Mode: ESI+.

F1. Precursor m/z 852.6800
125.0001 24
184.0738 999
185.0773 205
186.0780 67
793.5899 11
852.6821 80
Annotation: Level 3: PC O-42:4 | C50H94NO7P | [M+H]+. RT 22.9 min.

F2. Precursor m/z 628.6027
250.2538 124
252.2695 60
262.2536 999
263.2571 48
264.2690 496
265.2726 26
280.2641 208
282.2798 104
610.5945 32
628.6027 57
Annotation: Ion formula C42H78NO2+; adduct and structure open. RT 23.6 min.

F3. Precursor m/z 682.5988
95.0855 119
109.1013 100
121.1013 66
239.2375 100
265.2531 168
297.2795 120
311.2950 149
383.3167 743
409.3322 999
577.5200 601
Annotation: Fragment formulas: 577.5200 C37H69O4+, 409.3322 C25H45O4+, 383.3167 C23H43O4+, 311.2950 C20H39O2+, 297.2795 C19H37O2+, 265.2531 C18H33O+. Likely formula C41H76O6 ([M+NH4]+, ion C41H80NO6+). RT 24.8 min.

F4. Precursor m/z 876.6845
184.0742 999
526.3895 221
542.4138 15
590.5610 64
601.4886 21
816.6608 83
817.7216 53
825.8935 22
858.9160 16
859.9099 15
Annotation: ether phosphatidylcholine; PC O-44:6; C52H94NO7P; [M+H]+. Sum composition; the individual chains are not resolved. RT 23.7 min.

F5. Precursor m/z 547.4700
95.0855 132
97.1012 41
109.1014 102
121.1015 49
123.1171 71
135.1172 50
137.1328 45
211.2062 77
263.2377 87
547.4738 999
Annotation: Likely formula C35H64O5 ([M+H-H2O]+, ion C35H63O4+). Class: Glycerolipids. RT 27.3 min.

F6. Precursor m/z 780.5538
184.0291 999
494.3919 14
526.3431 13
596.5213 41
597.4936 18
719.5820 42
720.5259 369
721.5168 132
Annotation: Assigned ions: 721.5168 C42H74O7P+, 596.5213 C43H66N+. Ion formula C44H79NO8P+; adduct and structure open. RT 17.2 min.

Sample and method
Mass spectrometer: LTQ Velos ETD
Run type: pooled QC
Method: LC-MS/MS lipidomics, positive mode
Project: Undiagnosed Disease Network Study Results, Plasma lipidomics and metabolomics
